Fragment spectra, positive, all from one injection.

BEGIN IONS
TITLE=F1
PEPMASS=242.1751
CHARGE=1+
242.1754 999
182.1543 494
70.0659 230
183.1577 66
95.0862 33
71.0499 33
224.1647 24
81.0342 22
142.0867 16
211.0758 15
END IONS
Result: C13H24NO3+; most likely C13H23NO3 as [M+H]+. No structure assigned. (p = 0.74). tR 699 s.
Peak formulas, by exact mass: 242.1754 = C13H24NO3+ (precursor) | 224.1647 = C13H22NO2+ | 182.1543 = C11H20NO+ | 95.0862 = C7H11+ | 81.0342 = C5H5O+ | 71.0499 = C4H7O+ | 70.0659 = C4H8N+

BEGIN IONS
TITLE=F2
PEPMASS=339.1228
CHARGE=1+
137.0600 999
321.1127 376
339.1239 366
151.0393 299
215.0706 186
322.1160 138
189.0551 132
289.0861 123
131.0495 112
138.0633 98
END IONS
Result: Ion formula C20H19O5+; adduct and structure open. (p = 1.00). tR 700 s.
Peak formulas, by exact mass: 339.1239 = C20H19O5+ (precursor) | 321.1127 = C20H17O4+ | 215.0706 = C13H11O3+ | 189.0551 = C11H9O3+ | 151.0393 = C8H7O3+ | 137.0600 = C8H9O2+ | 131.0495 = C9H7O+

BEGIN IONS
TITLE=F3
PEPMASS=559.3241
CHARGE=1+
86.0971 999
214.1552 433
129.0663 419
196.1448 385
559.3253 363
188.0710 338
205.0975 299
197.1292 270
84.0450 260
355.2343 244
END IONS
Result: C28H43N6O6+; most likely C28H42N6O6 as [M+H]+. No structure assigned. (p = 0.99). tR 700 s.
Peak formulas, by exact mass: 559.3253 = C28H43N6O6+ (precursor) | 214.1552 = C10H20N3O2+ | 205.0975 = C11H13N2O2+ | 197.1292 = C10H17N2O2+ | 196.1448 = C10H18N3O+ | 188.0710 = C11H10NO2+ | 129.0663 = C5H9N2O2+ | 86.0971 = C5H12N+ | 84.0450 = C4H6NO+

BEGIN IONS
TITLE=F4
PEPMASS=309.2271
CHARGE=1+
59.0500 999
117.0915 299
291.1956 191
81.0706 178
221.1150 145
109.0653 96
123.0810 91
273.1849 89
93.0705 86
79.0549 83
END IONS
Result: C15H33O6+; most likely C15H32O6 as [M+H]+. No structure assigned. (p = 0.99). tR 700 s.
Possible structures for C15H32O6 [M+H]+ (probability): PPG (5), CC(O)COC(C)COC(C)COC(C)COC(C)CO 27% | none of these 73%
Peak formulas, by exact mass: 123.0810 = C8H11O+ | 117.0915 = C6H13O2+ | 109.0653 = C7H9O+ | 93.0705 = C7H9+ | 81.0706 = C6H9+ | 79.0549 = C6H7+ | 59.0500 = C3H7O+

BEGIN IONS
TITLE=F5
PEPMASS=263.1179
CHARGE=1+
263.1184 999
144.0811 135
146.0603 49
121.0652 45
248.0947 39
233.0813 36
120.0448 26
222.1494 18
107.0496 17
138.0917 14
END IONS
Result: C17H15N2O+; most likely C17H14N2O as [M+H]+. No structure assigned. (p = 0.93). tR 701 s.
Possible structures for C17H14N2O [M+H]+ (probability): 2-(4,9-dihydro-3H-pyrido[3,4-b]indol-1-yl)phenol, Oc1ccccc1C1=NCCc2c1[nH]c1ccccc21 18% | Oc1ccc(C2=NCCc3c2[nH]c2ccccc32)cc1 (in silico) 9% | none of these 73%
Peak formulas, by exact mass: 263.1184 = C17H15N2O+ (precursor) | 248.0947 = C16H12N2O+• | 146.0603 = C9H8NO+ | 144.0811 = C10H10N+ | 121.0652 = C8H9O+ | 120.0448 = C7H6NO+ | 107.0496 = C7H7O+

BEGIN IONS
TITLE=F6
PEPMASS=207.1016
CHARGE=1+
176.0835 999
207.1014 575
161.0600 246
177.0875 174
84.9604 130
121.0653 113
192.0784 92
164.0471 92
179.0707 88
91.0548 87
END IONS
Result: Ion formula C12H15O3+; adduct and structure open. (p = 1.00). tR 701 s.
Peak formulas, by exact mass: 207.1014 = C12H15O3+ (precursor) | 179.0707 = C10H11O3+ | 176.0835 = C11H12O2+• | 161.0600 = C10H9O2+ | 121.0653 = C8H9O+ | 91.0548 = C7H7+

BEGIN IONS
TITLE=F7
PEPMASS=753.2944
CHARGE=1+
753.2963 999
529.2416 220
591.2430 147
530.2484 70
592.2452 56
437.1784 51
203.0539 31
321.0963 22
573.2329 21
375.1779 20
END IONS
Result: C34H50NaO17+; most likely C34H50O17 as [M+Na]+. No structure assigned. (p = 0.97). tR 703 s.
Peak formulas, by exact mass: 753.2963 = C34H50NaO17+ (precursor) | 591.2430 = C28H40NaO12+ | 573.2329 = C28H38NaO11+ | 529.2416 = C27H38NaO9+ | 321.0963 = C14H18NaO7+ | 203.0539 = C6H12NaO6+

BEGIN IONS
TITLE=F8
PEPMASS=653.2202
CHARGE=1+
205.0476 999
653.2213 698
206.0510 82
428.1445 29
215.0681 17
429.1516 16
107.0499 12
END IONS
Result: C32H38NaO13+; most likely C32H38O13 as [M+Na]+. No structure assigned. (p = 0.97). tR 705 s.
Peak formulas, by exact mass: 653.2213 = C32H38NaO13+ (precursor) | 205.0476 = C9H10NaO4+

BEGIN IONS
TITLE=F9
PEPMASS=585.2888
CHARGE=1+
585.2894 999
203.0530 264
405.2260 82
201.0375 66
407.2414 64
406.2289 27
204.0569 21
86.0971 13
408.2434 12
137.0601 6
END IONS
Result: C27H46NaO12+; most likely C27H46O12 as [M+Na]+. No structure assigned. Likely class: Prenol lipids. (p = 0.98). tR 706 s.
Peak formulas, by exact mass: 585.2894 = C27H46NaO12+ (precursor) | 407.2414 = C21H36NaO6+ | 405.2260 = C21H34NaO6+ | 203.0530 = C6H12NaO6+ | 201.0375 = C6H10NaO6+

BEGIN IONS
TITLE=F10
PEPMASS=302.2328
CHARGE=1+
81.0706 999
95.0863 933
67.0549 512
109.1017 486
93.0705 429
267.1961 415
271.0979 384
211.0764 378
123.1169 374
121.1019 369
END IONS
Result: C16H32NO4+; most likely C16H28O4 as [M+NH4]+. No structure assigned. (p = 0.97). tR 706 s.
Peak formulas, by exact mass: 267.1961 = C16H27O3+ | 123.1169 = C9H15+ | 121.1019 = C9H13+ | 109.1017 = C8H13+ | 95.0863 = C7H11+ | 93.0705 = C7H9+ | 81.0706 = C6H9+ | 67.0549 = C5H7+

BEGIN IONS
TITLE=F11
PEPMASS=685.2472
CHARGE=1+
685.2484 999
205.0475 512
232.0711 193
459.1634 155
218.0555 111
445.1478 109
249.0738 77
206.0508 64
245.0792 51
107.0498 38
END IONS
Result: C33H42NaO14+; most likely C33H42O14 as [M+Na]+. No structure assigned. (p = 0.98). tR 706 s.
Peak formulas, by exact mass: 685.2484 = C33H42NaO14+ (precursor) | 459.1634 = C22H28NaO9+ | 445.1478 = C21H26NaO9+ | 249.0738 = C11H14NaO5+ | 245.0792 = C12H14NaO4+ | 232.0711 = C11H13NaO4+• | 218.0555 = C10H11NaO4+• | 205.0475 = C9H10NaO4+ | 107.0498 = C7H7O+

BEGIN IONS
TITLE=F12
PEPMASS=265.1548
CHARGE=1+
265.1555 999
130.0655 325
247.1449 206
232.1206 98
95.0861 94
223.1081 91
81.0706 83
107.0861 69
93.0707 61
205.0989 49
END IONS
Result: Ion formula C14H21N2O3+; adduct and structure open. (p = 0.98). tR 714 s.
Peak formulas, by exact mass: 265.1555 = C14H21N2O3+ (precursor) | 247.1449 = C14H19N2O2+ | 223.1081 = C11H15N2O3+ | 205.0989 = C11H13N2O2+ | 130.0655 = C9H8N+ | 107.0861 = C8H11+ | 95.0861 = C7H11+ | 93.0707 = C7H9+ | 81.0706 = C6H9+

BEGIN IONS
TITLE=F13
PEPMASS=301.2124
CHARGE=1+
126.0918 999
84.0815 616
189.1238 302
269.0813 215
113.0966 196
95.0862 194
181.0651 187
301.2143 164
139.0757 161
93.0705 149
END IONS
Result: C15H29N2O4+; most likely C15H28N2O4 as [M+H]+. No structure assigned. Likely class: Carboxylic acids and derivatives. (p = 0.89). tR 715 s.
Possible structures for C15H28N2O4 [M+H]+ (probability): CCCCCCC(=O)NC(CCCCNC(C)=O)C(=O)O (in silico) 9% | CCCCCCC(=O)NCCCCC(NC(C)=O)C(=O)O (in silico) 5% | none of these 86%
Peak formulas, by exact mass: 301.2143 = C15H29N2O4+ (precursor) | 189.1238 = C8H17N2O3+ | 139.0757 = C8H11O2+ | 126.0918 = C7H12NO+ | 113.0966 = C7H13O+ | 95.0862 = C7H11+ | 93.0705 = C7H9+ | 84.0815 = C5H10N+

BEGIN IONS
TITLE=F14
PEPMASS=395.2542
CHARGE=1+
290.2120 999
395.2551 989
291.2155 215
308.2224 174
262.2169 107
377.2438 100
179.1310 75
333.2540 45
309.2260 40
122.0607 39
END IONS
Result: C21H35N2O5+; most likely C21H34N2O5 as [M+H]+. No structure assigned. Likely class: Carboxylic acids and derivatives. (p = 0.73). tR 716 s.
Peak formulas, by exact mass: 395.2551 = C21H35N2O5+ (precursor) | 333.2540 = C20H33N2O2+ | 308.2224 = C18H30NO3+ | 290.2120 = C18H28NO2+ | 262.2169 = C17H28NO+

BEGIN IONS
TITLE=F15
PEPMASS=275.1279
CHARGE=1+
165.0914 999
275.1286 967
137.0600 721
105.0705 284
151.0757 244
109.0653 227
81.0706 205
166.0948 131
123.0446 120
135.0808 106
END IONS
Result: Ion formula C16H19O4+; adduct and structure open. Likely class: Stilbenes. (p = 1.00). tR 716 s.
Peak formulas, by exact mass: 275.1286 = C16H19O4+ (precursor) | 165.0914 = C10H13O2+ | 151.0757 = C9H11O2+ | 137.0600 = C8H9O2+ | 135.0808 = C9H11O+ | 123.0446 = C7H7O2+ | 109.0653 = C7H9O+ | 105.0705 = C8H9+ | 81.0706 = C6H9+

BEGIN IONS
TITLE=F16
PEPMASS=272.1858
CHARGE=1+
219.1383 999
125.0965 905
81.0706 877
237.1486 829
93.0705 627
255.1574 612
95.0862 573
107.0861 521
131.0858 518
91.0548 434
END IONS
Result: C14H26NO4+; most likely C14H22O4 as [M+NH4]+. No structure assigned. (p = 0.99). tR 716 s.
Peak formulas, by exact mass: 237.1486 = C14H21O3+ | 219.1383 = C14H19O2+ | 131.0858 = C10H11+ | 125.0965 = C8H13O+ | 107.0861 = C8H11+ | 95.0862 = C7H11+ | 93.0705 = C7H9+ | 91.0548 = C7H7+ | 81.0706 = C6H9+

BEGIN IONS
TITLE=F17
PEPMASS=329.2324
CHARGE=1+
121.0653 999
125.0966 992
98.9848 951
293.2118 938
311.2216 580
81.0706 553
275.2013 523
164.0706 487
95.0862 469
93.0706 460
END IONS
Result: Ion formula C18H33O5+; adduct and structure open. (p = 0.99). tR 717 s.
Peak formulas, by exact mass: 293.2118 = C18H29O3+ | 275.2013 = C18H27O2+ | 125.0966 = C8H13O+ | 121.0653 = C8H9O+ | 95.0862 = C7H11+ | 93.0706 = C7H9+ | 81.0706 = C6H9+

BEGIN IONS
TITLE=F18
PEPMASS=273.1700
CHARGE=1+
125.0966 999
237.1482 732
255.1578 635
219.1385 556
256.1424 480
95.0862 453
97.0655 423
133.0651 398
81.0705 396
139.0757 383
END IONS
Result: C14H25O5+; most likely C14H24O5 as [M+H]+. No structure assigned. (p = 0.92). tR 720 s.
Peak formulas, by exact mass: 219.1385 = C14H19O2+ | 139.0757 = C8H11O2+ | 133.0651 = C9H9O+ | 125.0966 = C8H13O+ | 97.0655 = C6H9O+ | 95.0862 = C7H11+ | 81.0705 = C6H9+

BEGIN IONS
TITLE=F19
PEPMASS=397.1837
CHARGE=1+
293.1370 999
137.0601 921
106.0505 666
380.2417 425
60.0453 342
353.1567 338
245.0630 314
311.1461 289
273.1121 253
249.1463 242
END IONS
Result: C18H30NaO8+; most likely C18H30O8 as [M+Na]+. No structure assigned. (p = 0.93). tR 721 s.
Peak formulas, by exact mass: 293.1370 = C14H22NaO5+ | 249.1463 = C13H22NaO3+ | 137.0601 = C8H9O2+

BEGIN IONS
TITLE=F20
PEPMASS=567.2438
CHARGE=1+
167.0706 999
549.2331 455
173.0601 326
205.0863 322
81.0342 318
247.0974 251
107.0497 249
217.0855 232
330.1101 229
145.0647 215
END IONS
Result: C28H39O12+; most likely C28H38O12 as [M+H]+. No structure assigned. Likely class: Furanoid lignans. (p = 0.98). tR 721 s.
Possible structures for C28H38O12 [M+H]+ (probability): COc1cc(C2OCC3C(c4cc(OC)c(OC(CO)CO)c(OC)c4)OCC23)cc(OC)c1OC(CO)CO (in silico) 12% | none of these 88%
Peak formulas, by exact mass: 247.0974 = C14H15O4+ | 205.0863 = C12H13O3+ | 173.0601 = C11H9O2+ | 167.0706 = C9H11O3+ | 145.0647 = C10H9O+ | 107.0497 = C7H7O+ | 81.0342 = C5H5O+

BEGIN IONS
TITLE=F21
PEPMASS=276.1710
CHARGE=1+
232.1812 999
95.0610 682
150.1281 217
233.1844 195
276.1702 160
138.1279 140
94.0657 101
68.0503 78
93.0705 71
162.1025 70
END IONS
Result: Ion formula C15H22N3O2+; adduct and structure open. (p = 0.95). tR 722 s.
Possible structures for C15H21N3O2 [M+H]+ (probability): CCCCCc1cccn1C(Cc1cnc[nH]1)C(=O)O (in silico) 12% | none of these 88%
Peak formulas, by exact mass: 276.1702 = C15H22N3O2+ (precursor) | 232.1812 = C14H22N3+ | 162.1025 = C9H12N3+ | 150.1281 = C10H16N+ | 138.1279 = C9H16N+ | 95.0610 = C5H7N2+ | 94.0657 = C6H8N+ | 93.0705 = C7H9+ | 68.0503 = C4H6N+

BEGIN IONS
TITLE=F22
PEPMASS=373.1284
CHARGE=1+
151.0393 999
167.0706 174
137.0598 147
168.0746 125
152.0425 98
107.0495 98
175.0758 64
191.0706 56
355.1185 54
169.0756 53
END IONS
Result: C20H21O7+; most likely C20H20O7 as [M+H]+. No structure assigned. (p = 0.98). tR 722 s.
Possible structures for C20H20O7 [M+H]+ (probability): COc1cc(C2OC(=O)C3C(c4ccc(O)c(OC)c4)OCC23)ccc1O 19% | COc1cc(C2OC(c3ccc(O)c(OC)c3)C3C(=O)OCC23)ccc1O 6% | none of these 75%
Peak formulas, by exact mass: 355.1185 = C20H19O6+ | 191.0706 = C11H11O3+ | 175.0758 = C11H11O2+ | 167.0706 = C9H11O3+ | 151.0393 = C8H7O3+ | 137.0598 = C8H9O2+ | 107.0495 = C7H7O+

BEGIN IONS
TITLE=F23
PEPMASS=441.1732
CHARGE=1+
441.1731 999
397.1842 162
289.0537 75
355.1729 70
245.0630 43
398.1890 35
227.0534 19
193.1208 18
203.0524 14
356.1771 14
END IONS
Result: C19H30NaO10+; most likely C19H30O10 as [M+Na]+. No structure assigned. (p = 0.90). tR 722 s.
Peak formulas, by exact mass: 441.1731 = C19H30NaO10+ (precursor) | 397.1842 = C18H30NaO8+ | 289.0537 = C9H14NaO9+ | 227.0534 = C8H12NaO6+ | 193.1208 = C10H18NaO2+

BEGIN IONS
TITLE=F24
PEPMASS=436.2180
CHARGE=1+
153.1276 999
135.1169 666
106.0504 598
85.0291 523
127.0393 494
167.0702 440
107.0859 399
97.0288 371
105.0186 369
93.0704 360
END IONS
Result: Ion formula C19H34NO10+; adduct and structure open. (p = 1.00). tR 723 s.
Peak formulas, by exact mass: 167.0702 = C9H11O3+ | 153.1276 = C10H17O+ | 135.1169 = C10H15+ | 127.0393 = C6H7O3+ | 107.0859 = C8H11+ | 105.0186 = C3H5O4+ | 97.0288 = C5H5O2+ | 93.0704 = C7H9+ | 85.0291 = C4H5O2+

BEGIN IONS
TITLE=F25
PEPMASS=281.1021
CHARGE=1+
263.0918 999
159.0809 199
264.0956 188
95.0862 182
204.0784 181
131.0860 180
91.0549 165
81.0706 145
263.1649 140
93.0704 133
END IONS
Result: C14H17O6+; most likely C14H16O6 as [M+H]+. No structure assigned. (p = 0.88). tR 724 s.
Possible structures for C14H16O6 [M+H]+ (probability): Zhepeiresinol, COc1cc(C2OCC3C(=O)OCC32)cc(OC)c1O 7% | CC12OC3(C)C4C(=O)OC1C1(C)OC4(C)C3C(=O)OC21 4% | none of these 89%
Peak formulas, by exact mass: 263.0918 = C14H15O5+ | 204.0784 = C12H12O3+• | 159.0809 = C11H11O+ | 131.0860 = C10H11+ | 95.0862 = C7H11+ | 93.0704 = C7H9+ | 91.0549 = C7H7+ | 81.0706 = C6H9+

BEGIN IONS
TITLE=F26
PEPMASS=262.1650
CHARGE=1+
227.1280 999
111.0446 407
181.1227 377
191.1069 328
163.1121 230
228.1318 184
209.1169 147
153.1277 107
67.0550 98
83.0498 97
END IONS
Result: C12H24NO5+; most likely C12H20O5 as [M+NH4]+. No structure assigned. (p = 0.98). tR 726 s.
Possible structures for C12H20O5 [M+NH4]+ (probability): 4-Oxododecanedioic acid, O=C(O)CCCCCCCC(=O)CCC(=O)O 30% | 6-Oxododecanedioic acid, O=C(O)CCCCCC(=O)CCCCC(=O)O 4% | none of these 66%
Peak formulas, by exact mass: 227.1280 = C12H19O4+ | 191.1069 = C12H15O2+ | 181.1227 = C11H17O2+ | 163.1121 = C11H15O+ | 153.1277 = C10H17O+ | 111.0446 = C6H7O2+ | 83.0498 = C5H7O+ | 67.0550 = C5H7+

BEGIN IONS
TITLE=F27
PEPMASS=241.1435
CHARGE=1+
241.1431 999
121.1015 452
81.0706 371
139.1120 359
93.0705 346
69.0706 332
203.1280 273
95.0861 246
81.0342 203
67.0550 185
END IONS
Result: Ion formula C13H21O4+; adduct and structure open. (p = 0.99). tR 726 s.
Peak formulas, by exact mass: 241.1431 = C13H21O4+ (precursor) | 203.1280 = C10H19O4+ | 139.1120 = C9H15O+ | 121.1015 = C9H13+ | 95.0861 = C7H11+ | 93.0705 = C7H9+ | 81.0706 = C6H9+ | 81.0342 = C5H5O+ | 69.0706 = C5H9+ | 67.0550 = C5H7+

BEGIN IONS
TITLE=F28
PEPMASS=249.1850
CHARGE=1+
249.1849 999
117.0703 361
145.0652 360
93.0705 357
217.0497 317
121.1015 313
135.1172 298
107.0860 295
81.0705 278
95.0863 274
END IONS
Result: Ion formula C16H25O2+; adduct and structure open. (p = 0.99). tR 727 s.
Peak formulas, by exact mass: 249.1849 = C16H25O2+ (precursor) | 135.1172 = C10H15+ | 121.1015 = C9H13+ | 117.0703 = C9H9+ | 107.0860 = C8H11+ | 95.0863 = C7H11+ | 93.0705 = C7H9+ | 81.0705 = C6H9+

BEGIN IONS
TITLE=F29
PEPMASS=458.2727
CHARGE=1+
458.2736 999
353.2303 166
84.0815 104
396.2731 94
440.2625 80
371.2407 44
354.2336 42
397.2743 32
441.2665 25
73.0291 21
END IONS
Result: C21H41NNaO8+; most likely C21H41NO8 as [M+Na]+. No structure assigned. (p = 0.94). tR 727 s.
Peak formulas, by exact mass: 458.2736 = C21H41NNaO8+ (precursor) | 440.2625 = C21H39NNaO7+ | 396.2731 = C20H39NNaO5+ | 353.2303 = C18H34NaO5+ | 84.0815 = C5H10N+ | 73.0291 = C3H5O2+

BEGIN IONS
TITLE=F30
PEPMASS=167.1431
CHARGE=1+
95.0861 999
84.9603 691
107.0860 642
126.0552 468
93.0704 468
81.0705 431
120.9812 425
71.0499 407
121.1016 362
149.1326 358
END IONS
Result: C11H19O+; most likely C11H18O as [M+H]+. No structure assigned. (p = 0.97). tR 727 s.
Possible structures for C11H18O [M+H]+ (probability): 2-(4-methylcyclohex-3-en-1-yl)but-3-en-2-ol, C=CC(C)(O)C1CC=C(C)CC1 15% | 3-[(1S)-4-methylcyclohex-3-en-1-yl]but-2-en-1-ol, CC1=CCC(C(C)=CCO)CC1 7% | Nopol, CC1(C)C2CC=C(CCO)C1C2 6% | none of these 72%
Peak formulas, by exact mass: 149.1326 = C11H17+ | 121.1016 = C9H13+ | 107.0860 = C8H11+ | 95.0861 = C7H11+ | 93.0704 = C7H9+ | 81.0705 = C6H9+ | 71.0499 = C4H7O+

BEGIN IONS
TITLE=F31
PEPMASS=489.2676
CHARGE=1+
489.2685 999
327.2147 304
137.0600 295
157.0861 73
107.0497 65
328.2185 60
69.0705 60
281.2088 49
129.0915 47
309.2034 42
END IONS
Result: C22H42NaO10+; most likely C22H42O10 as [M+Na]+. No structure assigned. (p = 0.97). tR 728 s.
Peak formulas, by exact mass: 489.2685 = C22H42NaO10+ (precursor) | 327.2147 = C16H32NaO5+ | 157.0861 = C8H13O3+ | 137.0600 = C8H9O2+ | 129.0915 = C7H13O2+ | 107.0497 = C7H7O+ | 69.0705 = C5H9+

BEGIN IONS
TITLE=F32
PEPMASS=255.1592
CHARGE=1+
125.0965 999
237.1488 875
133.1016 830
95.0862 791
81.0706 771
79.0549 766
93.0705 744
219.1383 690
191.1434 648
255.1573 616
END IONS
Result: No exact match. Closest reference: Dihydroartemisinin, CC1CCC2C(C)C(O)OC3OC4(C)CCC1C32OO4 ([M+H-H2O]+ 267.1591), shifted by -12.0000 (-C). Ion formula C14H23O4+. The link is tentative. tR 728 s.
Peak formulas, by exact mass: 255.1573 = C14H23O4+ (precursor) | 237.1488 = C14H21O3+ | 219.1383 = C14H19O2+ | 191.1434 = C13H19O+ | 133.1016 = C10H13+ | 125.0965 = C8H13O+ | 95.0862 = C7H11+ | 93.0705 = C7H9+ | 81.0706 = C6H9+ | 79.0549 = C6H7+

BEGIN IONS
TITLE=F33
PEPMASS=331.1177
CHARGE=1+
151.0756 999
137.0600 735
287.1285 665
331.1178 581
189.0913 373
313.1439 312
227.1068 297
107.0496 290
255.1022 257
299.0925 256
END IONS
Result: C18H19O6+; most likely C18H18O6 as [M+H]+. No structure assigned. (p = 0.71). tR 728 s.
Peak formulas, by exact mass: 331.1178 = C18H19O6+ (precursor) | 299.0925 = C17H15O5+ | 287.1285 = C17H19O4+ | 255.1022 = C16H15O3+ | 227.1068 = C15H15O2+ | 189.0913 = C12H13O2+ | 151.0756 = C9H11O2+ | 137.0600 = C8H9O2+ | 107.0496 = C7H7O+

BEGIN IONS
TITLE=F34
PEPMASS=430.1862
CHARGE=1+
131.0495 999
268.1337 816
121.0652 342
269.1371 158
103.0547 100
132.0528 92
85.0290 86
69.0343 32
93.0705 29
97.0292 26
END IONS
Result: C23H28NO7+; most likely C23H27NO7 as [M+H]+. No structure assigned. Likely class: Organooxygen compounds. (p = 0.99). tR 729 s.
Possible structures for C23H27NO7 [M+H]+ (probability): O=C(C=Cc1ccccc1)NCCc1ccc(OC2OC(CO)C(O)C(O)C2O)cc1 (in silico) 19% | none of these 81%
Peak formulas, by exact mass: 268.1337 = C17H18NO2+ | 131.0495 = C9H7O+ | 121.0652 = C8H9O+ | 103.0547 = C8H7+ | 85.0290 = C4H5O2+

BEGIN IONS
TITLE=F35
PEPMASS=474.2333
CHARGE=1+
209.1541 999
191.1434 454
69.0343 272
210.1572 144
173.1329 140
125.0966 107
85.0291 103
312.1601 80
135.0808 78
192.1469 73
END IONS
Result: C22H36NO10+; most likely C22H32O10 as [M+NH4]+. No structure assigned. (p = 0.95). tR 729 s.
Peak formulas, by exact mass: 312.1601 = C19H22NO3+ | 209.1541 = C13H21O2+ | 191.1434 = C13H19O+ | 173.1329 = C13H17+ | 135.0808 = C9H11O+ | 125.0966 = C8H13O+ | 85.0291 = C4H5O2+ | 69.0343 = C4H5O+

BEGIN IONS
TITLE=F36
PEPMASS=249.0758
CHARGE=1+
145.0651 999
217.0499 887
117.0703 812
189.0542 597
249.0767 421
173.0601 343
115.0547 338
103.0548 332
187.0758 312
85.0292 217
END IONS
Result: Ion formula C13H13O5+; adduct and structure open. (p = 0.98). tR 729 s.
Peak formulas, by exact mass: 249.0767 = C13H13O5+ (precursor) | 217.0499 = C12H9O4+ | 187.0758 = C12H11O2+ | 173.0601 = C11H9O2+ | 145.0651 = C10H9O+ | 117.0703 = C9H9+ | 115.0547 = C9H7+ | 103.0548 = C8H7+ | 85.0292 = C4H5O2+

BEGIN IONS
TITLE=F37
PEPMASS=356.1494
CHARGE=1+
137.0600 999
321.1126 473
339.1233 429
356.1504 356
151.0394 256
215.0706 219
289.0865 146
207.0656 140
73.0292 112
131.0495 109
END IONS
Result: Tentative composition C20H22NO5+. (p = 0.82). tR 729 s.
Peak formulas, by exact mass: 356.1504 = C20H22NO5+ (precursor) | 339.1233 = C20H19O5+ | 321.1126 = C20H17O4+ | 289.0865 = C19H13O3+ | 215.0706 = C13H11O3+ | 207.0656 = C11H11O4+ | 151.0394 = C8H7O3+ | 137.0600 = C8H9O2+ | 131.0495 = C9H7O+ | 73.0292 = C3H5O2+

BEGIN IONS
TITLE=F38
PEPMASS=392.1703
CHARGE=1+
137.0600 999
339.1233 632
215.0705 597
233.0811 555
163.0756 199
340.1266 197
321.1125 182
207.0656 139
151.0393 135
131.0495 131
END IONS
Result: C20H26NO7+; most likely C20H22O7 as [M+NH4]+. No structure assigned. (p = 0.99). tR 730 s.
Possible structures for C20H22O7 [M+NH4]+ (probability): Hydroxymatairesinol, COc1cc(CC2C(=O)OCC2C(O)c2ccc(O)c(OC)c2)ccc1O 12% | COc1cc(CC2COC(=O)C2C(O)c2ccc(O)c(OC)c2)ccc1O 5% | none of these 83%
Peak formulas, by exact mass: 339.1233 = C20H19O5+ | 321.1125 = C20H17O4+ | 233.0811 = C13H13O4+ | 215.0705 = C13H11O3+ | 207.0656 = C11H11O4+ | 163.0756 = C10H11O2+ | 151.0393 = C8H7O3+ | 137.0600 = C8H9O2+ | 131.0495 = C9H7O+

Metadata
Sample origin: Cyrtopodium glutiniferum
MS platform: Q Exactive Plus
Preparation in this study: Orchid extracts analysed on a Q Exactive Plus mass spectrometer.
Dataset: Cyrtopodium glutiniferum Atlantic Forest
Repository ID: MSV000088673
